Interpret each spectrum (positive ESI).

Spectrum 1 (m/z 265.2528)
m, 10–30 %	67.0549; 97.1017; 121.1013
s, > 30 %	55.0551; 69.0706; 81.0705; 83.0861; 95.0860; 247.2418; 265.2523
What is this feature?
Ion C18H33O+, likely [M+H-H2O]+ of C18H34O2; structure open. Likely class: Fatty Acyls. tR 0.0 min.
Assigned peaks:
55.0551 C4H7+
67.0549 C5H7+
69.0706 C5H9+
81.0705 C6H9+
83.0861 C6H11+
95.0860 C7H11+
97.1017 C7H13+
121.1013 C9H13+
265.2523 C18H33O+ (precursor)

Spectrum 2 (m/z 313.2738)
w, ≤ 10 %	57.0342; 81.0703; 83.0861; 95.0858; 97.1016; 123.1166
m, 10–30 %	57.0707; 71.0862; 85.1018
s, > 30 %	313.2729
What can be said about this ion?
The ion is C19H37O3+. Likely class: Glycerolipids. tR 0.0 min.
Assigned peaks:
57.0342 C3H5O+
57.0707 C4H9+
71.0862 C5H11+
81.0703 C6H9+
83.0861 C6H11+
85.1018 C6H13+
95.0858 C7H11+
97.1016 C7H13+
123.1166 C9H15+
313.2729 C19H37O3+ (precursor)

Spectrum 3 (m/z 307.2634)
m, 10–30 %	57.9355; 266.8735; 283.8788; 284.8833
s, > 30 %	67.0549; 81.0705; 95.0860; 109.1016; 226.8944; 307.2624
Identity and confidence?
The ion is C20H35O2+. tR 0.1 min.
Assigned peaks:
67.0549 C5H7+
81.0705 C6H9+
95.0860 C7H11+
109.1016 C8H13+
307.2624 C20H35O2+ (precursor)

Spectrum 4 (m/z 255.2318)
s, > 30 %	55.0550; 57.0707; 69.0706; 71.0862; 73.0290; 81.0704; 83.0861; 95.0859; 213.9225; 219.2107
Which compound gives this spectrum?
The ion is C16H31O2+. tR 0.1 min.
Assigned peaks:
55.0550 C4H7+
57.0707 C4H9+
69.0706 C5H9+
71.0862 C5H11+
73.0290 C3H5O2+
81.0704 C6H9+
83.0861 C6H11+
95.0859 C7H11+
219.2107 C16H27+ loss of 2 H2O

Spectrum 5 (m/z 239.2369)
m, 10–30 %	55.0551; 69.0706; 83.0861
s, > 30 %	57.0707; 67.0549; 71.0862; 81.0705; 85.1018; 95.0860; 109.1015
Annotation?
The ion is C16H31O+. Likely class: Fatty Acyls. tR 0.1 min.
Assigned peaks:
55.0551 C4H7+
57.0707 C4H9+
67.0549 C5H7+
69.0706 C5H9+
71.0862 C5H11+
81.0705 C6H9+
83.0861 C6H11+
85.1018 C6H13+
95.0860 C7H11+
109.1015 C8H13+

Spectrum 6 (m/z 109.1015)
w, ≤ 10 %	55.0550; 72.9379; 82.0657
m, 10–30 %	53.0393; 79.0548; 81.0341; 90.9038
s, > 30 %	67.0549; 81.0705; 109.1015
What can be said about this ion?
The ion is C8H13+. tR 0.3 min.
Assigned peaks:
53.0393 C4H5+ loss of C4H8
55.0550 C4H7+ loss of C4H6
67.0549 C5H7+ loss of C3H6
79.0548 C6H7+ loss of C2H6
81.0705 C6H9+ loss of C2H4
109.1015 C8H13+ (precursor)

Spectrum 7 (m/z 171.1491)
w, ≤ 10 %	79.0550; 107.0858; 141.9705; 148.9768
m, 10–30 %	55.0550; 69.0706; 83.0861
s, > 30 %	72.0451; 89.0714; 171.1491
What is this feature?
Ion C9H19N2O+, likely [M+H]+ of C9H18N2O; structure open. tR 0.3 min.
Structure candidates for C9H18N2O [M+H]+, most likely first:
3-Cyclohexyl-1,1-dimethylurea, CN(C)C(=O)NC1CCCCC1 0.33
not listed 0.67
Assigned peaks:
55.0550 C4H7+
69.0706 C5H9+
72.0451 C3H6NO+ loss of C6H13N
79.0550 C6H7+ loss of C3H12N2O
83.0861 C6H11+ loss of C3H8N2O
89.0714 C3H9N2O+ loss of C6H10
107.0858 C8H11+ loss of CH8N2O
171.1491 C9H19N2O+ (precursor)

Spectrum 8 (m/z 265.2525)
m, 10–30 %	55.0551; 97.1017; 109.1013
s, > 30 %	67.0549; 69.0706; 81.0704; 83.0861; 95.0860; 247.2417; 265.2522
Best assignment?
The ion is C18H33O+. Likely class: Fatty Acyls. tR 0.4 min.
Assigned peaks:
55.0551 C4H7+
67.0549 C5H7+
69.0706 C5H9+
81.0704 C6H9+
83.0861 C6H11+
95.0860 C7H11+
97.1017 C7H13+
109.1013 C8H13+
265.2522 C18H33O+ (precursor)

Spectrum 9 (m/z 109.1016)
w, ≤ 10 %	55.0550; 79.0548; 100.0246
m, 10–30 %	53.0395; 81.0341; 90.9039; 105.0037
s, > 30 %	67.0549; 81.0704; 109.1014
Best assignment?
The ion is C8H13+. Possibly formed in the source. tR 0.7 min.
Assigned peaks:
53.0395 C4H5+ loss of C4H8
55.0550 C4H7+ loss of C4H6
67.0549 C5H7+ loss of C3H6
79.0548 C6H7+ loss of C2H6
81.0704 C6H9+ loss of C2H4
109.1014 C8H13+ (precursor)

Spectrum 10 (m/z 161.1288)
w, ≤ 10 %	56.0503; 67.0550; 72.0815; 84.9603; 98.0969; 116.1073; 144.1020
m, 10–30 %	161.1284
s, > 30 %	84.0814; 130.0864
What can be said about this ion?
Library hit: N-Methyllysine; C7H16N2O2; [M+H]+; CNCCCCC(N)C(=O)O. Compound class: Organic acids and derivatives > Carboxylic acids and derivatives. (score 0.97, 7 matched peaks). tR 0.8 min.
Assigned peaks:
56.0503 C3H6N+
67.0550 C5H7+ loss of C2H10N2O2
84.0814 C5H10N+ loss of C2H7NO2
98.0969 C6H12N+ loss of CH5NO2
116.1073 C6H14NO+ loss of CH3NO
130.0864 C6H12NO2+ loss of CH5N
144.1020 C7H14NO2+ loss of NH3
161.1284 C7H17N2O2+ (precursor)

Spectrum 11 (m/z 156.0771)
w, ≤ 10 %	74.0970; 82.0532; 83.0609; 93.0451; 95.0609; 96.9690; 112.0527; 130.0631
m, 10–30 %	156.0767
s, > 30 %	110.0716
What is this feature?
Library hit: histidine; C6H9N3O2; [M+H]+; NC(Cc1cnc[nH]1)C(=O)O. Compound class: Organic acids and derivatives / Carboxylic acids and derivatives. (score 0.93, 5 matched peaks). tR 0.8 min.
Assigned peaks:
83.0609 C4H7N2+ from *Cc1cnc[nH]1
93.0451 C5H5N2+ loss of CH5NO2
95.0609 C5H7N2+ loss of CH3NO2
110.0716 C5H8N3+ histidine immonium
156.0767 C6H10N3O2+ (precursor)

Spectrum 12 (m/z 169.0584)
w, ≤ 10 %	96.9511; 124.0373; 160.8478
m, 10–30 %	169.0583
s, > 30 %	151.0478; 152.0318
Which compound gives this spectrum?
C5H10N2O3, seen as [M+Na]+; assigned to Glutamine, NC(=O)CCC(N)C(=O)O. Likely class: Carboxylic acids and derivatives. tR 0.9 min.
Structure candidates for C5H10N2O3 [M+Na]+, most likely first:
Glutamine, NC(=O)CCC(N)C(=O)O 0.94
not listed 0.06
Assigned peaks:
151.0478 C5H8N2NaO2+ loss of H2O
152.0318 C5H7NNaO3+ loss of NH3
169.0583 C5H10N2NaO3+ (precursor)

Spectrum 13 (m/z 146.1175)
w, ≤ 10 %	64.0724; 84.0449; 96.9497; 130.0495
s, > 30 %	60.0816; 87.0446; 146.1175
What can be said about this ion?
The ion is C7H16NO2+. tR 0.9 min.
Assigned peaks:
60.0816 C3H10N+ loss of C4H6O2
87.0446 C4H7O2+ loss of C3H9N
146.1175 C7H16NO2+ (precursor)

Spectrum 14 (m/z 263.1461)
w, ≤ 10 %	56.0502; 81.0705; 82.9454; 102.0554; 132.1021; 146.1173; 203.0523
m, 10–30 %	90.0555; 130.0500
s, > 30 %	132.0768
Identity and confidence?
The ion is C8H19N6O4+. Likely class: Carboxylic acids and derivatives. tR 0.9 min.
Assigned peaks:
90.0555 C3H8NO2+
130.0500 C5H8NO3+
132.0768 C4H10N3O2+

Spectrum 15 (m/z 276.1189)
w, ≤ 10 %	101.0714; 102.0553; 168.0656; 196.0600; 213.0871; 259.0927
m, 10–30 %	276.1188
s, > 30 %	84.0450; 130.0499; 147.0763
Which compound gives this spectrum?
Neutral formula C10H17N3O6 ([M+H]+); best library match gamma-Glutamylglutamine, SMILES N=C(O)CCC(N=C(O)CCC(N)C(=O)O)C(=O)O. The isomer Glu-Gln (NC(=O)CCC(NC(=O)C(N)CCC(=O)O)C(=O)O) fits about as well. (Organic acids and derivatives > Carboxylic acids and derivatives). tR 1.0 min.
Assigned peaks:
84.0450 C4H6NO+
101.0714 C4H9N2O+
102.0553 C4H8NO2+
130.0499 C5H8NO3+
147.0763 C5H11N2O3+
168.0656 C8H10NO3+
213.0871 C9H13N2O4+ loss of CH5NO2
259.0927 C10H15N2O6+ loss of NH3
276.1188 C10H18N3O6+ (precursor)

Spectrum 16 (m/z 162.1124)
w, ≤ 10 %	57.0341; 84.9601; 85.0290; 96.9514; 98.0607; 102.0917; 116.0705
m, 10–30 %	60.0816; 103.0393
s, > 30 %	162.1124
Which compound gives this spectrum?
The ion is C7H16NO3+. tR 1.0 min.
Assigned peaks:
57.0341 C3H5O+
60.0816 C3H10N+
85.0290 C4H5O2+ loss of C3H11NO
98.0607 C5H8NO+ loss of C2H8O2
102.0917 C5H12NO+ loss of C2H4O2
103.0393 C4H7O3+ loss of C3H9N
116.0705 C5H10NO2+ loss of C2H6O
162.1124 C7H16NO3+ (precursor)

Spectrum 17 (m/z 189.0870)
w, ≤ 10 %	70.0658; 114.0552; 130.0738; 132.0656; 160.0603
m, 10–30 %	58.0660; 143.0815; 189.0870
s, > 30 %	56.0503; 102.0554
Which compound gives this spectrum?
The ion is C7H13N2O4+. Likely class: Carboxylic acids and derivatives. Possibly formed in the source. tR 1.0 min.
Assigned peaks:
56.0503 C3H6N+
58.0660 C3H8N+
70.0658 C4H8N+
102.0554 C4H8NO2+ loss of C3H5NO2
114.0552 C5H8NO2+ loss of C2H5NO2
132.0656 C5H10NO3+ loss of C2H3NO
143.0815 C6H11N2O2+ loss of CH2O2
160.0603 C6H10NO4+ loss of CH3N
189.0870 C7H13N2O4+ (precursor)

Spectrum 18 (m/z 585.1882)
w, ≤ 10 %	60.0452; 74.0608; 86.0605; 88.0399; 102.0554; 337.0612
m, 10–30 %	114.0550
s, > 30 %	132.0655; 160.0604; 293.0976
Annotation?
The ion is C20H33N4O16+. Likely class: Carboxylic acids and derivatives. tR 1.0 min.
Assigned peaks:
60.0452 C2H6NO+
74.0608 C3H8NO+
86.0605 C4H8NO+
88.0399 C3H6NO2+
102.0554 C4H8NO2+
114.0550 C5H8NO2+
132.0655 C5H10NO3+
160.0604 C6H10NO4+

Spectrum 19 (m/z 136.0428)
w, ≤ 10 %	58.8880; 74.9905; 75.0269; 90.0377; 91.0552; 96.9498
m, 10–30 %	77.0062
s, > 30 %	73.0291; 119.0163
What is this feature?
The ion is C4H10NO2S+. Likely class: Carboxylic acids and derivatives. tR 1.0 min.
Assigned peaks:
73.0291 C3H5O2+ loss of CH5NS
74.9905 C2H3OS+ loss of C2H7NO
75.0269 C3H7S+ loss of CH3NO2
77.0062 C2H5OS+ loss of C2H5NO
90.0377 C3H8NS+ loss of CH2O2
119.0163 C4H7O2S+ loss of NH3

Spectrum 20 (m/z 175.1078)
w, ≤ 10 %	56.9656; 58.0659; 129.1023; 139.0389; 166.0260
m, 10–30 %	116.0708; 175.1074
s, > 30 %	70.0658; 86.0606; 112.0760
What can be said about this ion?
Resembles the [M+H]+ spectrum of Citrulline (NC(=O)NCCCC(N)C(=O)O, m/z 176.1030); the precursor differs by +CH -N. So [M+H]+ of C7H14N2O3. Treat the relationship as a lead only. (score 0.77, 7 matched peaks). tR 1.0 min.
Assigned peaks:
70.0658 C4H8N+
86.0606 C4H8NO+ loss of C3H7NO2
112.0760 C6H10NO+ loss of CH5NO2
116.0708 C5H10NO2+ loss of C2H5NO
129.1023 C6H13N2O+ loss of CH2O2
175.1074 C7H15N2O3+ (precursor)

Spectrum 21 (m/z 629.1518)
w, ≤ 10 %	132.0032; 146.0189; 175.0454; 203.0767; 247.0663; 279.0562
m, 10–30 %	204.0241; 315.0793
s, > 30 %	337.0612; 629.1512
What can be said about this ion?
No annotation. tR 1.0 min.

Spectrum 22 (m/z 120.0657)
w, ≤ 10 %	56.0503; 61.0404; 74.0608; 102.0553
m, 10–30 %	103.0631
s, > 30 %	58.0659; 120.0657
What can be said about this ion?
The ion is C4H10NO3+. Likely class: Carboxylic acids and derivatives. tR 1.0 min.
Structure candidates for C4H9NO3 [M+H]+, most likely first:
2-hydroxy-N,N-dimethyl-2-oxoethanamine oxide, C[N+](C)([O-])CC(=O)O (in silico) 0.07
2-[hydroxy(methyl)amino]propanoic acid, CC(C(=O)O)N(C)O (in silico) 0.04
not listed 0.89
Assigned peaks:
58.0659 C3H8N+ loss of CH2O3
102.0553 C4H8NO2+ loss of H2O
120.0657 C4H10NO3+ (precursor)

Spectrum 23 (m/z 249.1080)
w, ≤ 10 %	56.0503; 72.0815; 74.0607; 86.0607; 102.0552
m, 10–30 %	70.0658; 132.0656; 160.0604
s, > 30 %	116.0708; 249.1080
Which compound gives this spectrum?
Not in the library, but it fragments like EDTA (O=C(O)CN(CCN(CC(=O)O)CC(=O)O)CC(=O)O) offset by -43.9898 = -CO2. That gives C9H16N2O6 ([M+H]+). Treat the relationship as a lead only. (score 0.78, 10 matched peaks). tR 1.0 min.
Assigned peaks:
56.0503 C3H6N+
70.0658 C4H8N+
74.0607 C3H8NO+
86.0607 C4H8NO+
102.0552 C4H8NO2+
116.0708 C5H10NO2+
132.0656 C5H10NO3+
160.0604 C6H10NO4+ loss of C3H7NO2
249.1080 C9H17N2O6+ (precursor)

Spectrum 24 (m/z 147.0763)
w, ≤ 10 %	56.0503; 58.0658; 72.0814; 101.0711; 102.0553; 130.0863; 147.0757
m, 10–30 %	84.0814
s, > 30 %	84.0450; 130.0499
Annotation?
[M+H]+, C5H10N2O3, N=C(O)CCC(N)C(=O)O, Glutamine [level 2]. Class: Organic acids and derivatives / Carboxylic acids and derivatives. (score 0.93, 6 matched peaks). tR 1.0 min.
Assigned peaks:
56.0503 C3H6N+ loss of C2H5NO3
84.0450 C4H6NO+ loss of CH5NO2
101.0711 C4H9N2O+ loss of CH2O2
102.0553 C4H8NO2+ loss of CH3NO
130.0499 C5H8NO3+ loss of NH3
147.0757 C5H11N2O3+ (precursor)

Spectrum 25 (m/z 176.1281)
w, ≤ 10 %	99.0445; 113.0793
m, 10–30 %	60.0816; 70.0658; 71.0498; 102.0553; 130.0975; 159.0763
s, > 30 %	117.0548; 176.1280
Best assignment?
The ion is C8H18NO3+. tR 1.1 min.
Assigned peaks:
60.0816 C3H10N+
70.0658 C4H8N+
71.0498 C4H7O+
99.0445 C5H7O2+ loss of C3H11NO
102.0553 C4H8NO2+ loss of C4H10O
117.0548 C5H9O3+ loss of C3H9N
176.1280 C8H18NO3+ (precursor)

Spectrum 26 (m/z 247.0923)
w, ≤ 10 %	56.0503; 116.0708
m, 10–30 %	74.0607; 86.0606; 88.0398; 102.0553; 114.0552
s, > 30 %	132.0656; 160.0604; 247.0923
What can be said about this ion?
The ion is C9H15N2O6+. Likely class: Carboxylic acids and derivatives. tR 1.2 min.
Structure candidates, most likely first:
O=C(O)CN(CO)CCN(CC(=O)O)CC(=O)O as [M+H-H2O]+ 0.17
C=[N+](CCN(CC(=O)O)CC(=O)O)CC(=O)O as [M]+ 0.06
not listed 0.77
Assigned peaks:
56.0503 C3H6N+
74.0607 C3H8NO+
86.0606 C4H8NO+
88.0398 C3H6NO2+
102.0553 C4H8NO2+
114.0552 C5H8NO2+
116.0708 C5H10NO2+
132.0656 C5H10NO3+
160.0604 C6H10NO4+ loss of C3H5NO2
247.0923 C9H15N2O6+ (precursor)

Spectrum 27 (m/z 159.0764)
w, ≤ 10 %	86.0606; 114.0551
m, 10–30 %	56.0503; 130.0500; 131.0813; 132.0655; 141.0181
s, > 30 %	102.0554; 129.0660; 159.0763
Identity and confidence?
The ion is C6H11N2O3+. Likely class: Carboxylic acids and derivatives. tR 1.2 min.
Structure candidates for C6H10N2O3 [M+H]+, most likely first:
2-[cyanomethyl(2-hydroxyethyl)amino]acetic acid, N#CCN(CCO)CC(=O)O 0.19
not listed 0.81
Assigned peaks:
56.0503 C3H6N+
86.0606 C4H8NO+ loss of C2H3NO2
102.0554 C4H8NO2+ loss of C2H3NO
114.0551 C5H8NO2+ loss of CH3NO
129.0660 C5H9N2O2+ loss of CH2O
130.0500 C5H8NO3+ loss of CH3N
131.0813 C5H11N2O2+ loss of CO
132.0655 C5H10NO3+ loss of HCN
159.0763 C6H11N2O3+ (precursor)

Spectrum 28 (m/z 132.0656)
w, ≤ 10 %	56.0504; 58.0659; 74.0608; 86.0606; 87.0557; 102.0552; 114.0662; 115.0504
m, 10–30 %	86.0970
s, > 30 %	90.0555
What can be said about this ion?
Ion C5H10NO3+, likely [M+H]+ of C5H9NO3; structure open. Likely class: Carboxylic acids and derivatives. tR 1.2 min.
Structure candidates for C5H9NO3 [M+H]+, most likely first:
N-acetylalanine, CC(=O)NC(C)C(=O)O 0.25
not listed 0.75
Assigned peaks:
86.0606 C4H8NO+ loss of CH2O2
90.0555 C3H8NO2+ loss of C2H2O

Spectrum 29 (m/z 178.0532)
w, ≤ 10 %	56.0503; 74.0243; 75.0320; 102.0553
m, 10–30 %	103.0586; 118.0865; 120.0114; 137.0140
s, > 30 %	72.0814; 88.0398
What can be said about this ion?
[M+H]+ of C6H11NO3S. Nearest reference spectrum 2-amino-3-prop-2-enylsulfinylpropanoic acid, C=CCS(=O)CC(N)C(=O)O; the fit is partial, so an isomer is as likely. Compound class: Organic acids and derivatives > Carboxylic acids and derivatives. tR 1.2 min.
Assigned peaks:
74.0243 C2H4NO2+
88.0398 C3H6NO2+ loss of C3H6OS
120.0114 C3H6NO2S+ loss of C3H6O

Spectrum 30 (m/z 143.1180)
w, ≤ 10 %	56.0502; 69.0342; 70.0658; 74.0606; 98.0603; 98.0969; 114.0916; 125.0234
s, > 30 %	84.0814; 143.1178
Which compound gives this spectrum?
The ion is C7H15N2O+. tR 1.3 min.
Assigned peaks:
56.0502 C3H6N+ loss of C4H9NO
69.0342 C4H5O+ loss of C3H10N2
70.0658 C4H8N+ loss of C3H7NO
74.0606 C3H8NO+ loss of C4H7N
84.0814 C5H10N+ loss of C2H5NO
98.0603 C5H8NO+ loss of C2H7N
98.0969 C6H12N+ loss of CH3NO
114.0916 C6H12NO+ loss of CH3N
143.1178 C7H15N2O+ (precursor)

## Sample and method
Source: Homo sapiens
Study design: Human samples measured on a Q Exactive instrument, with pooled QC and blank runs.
Sample: method: Q Exactive
Data set: data grenoble-08-06-2020-blabla
Tags: chu
MassIVE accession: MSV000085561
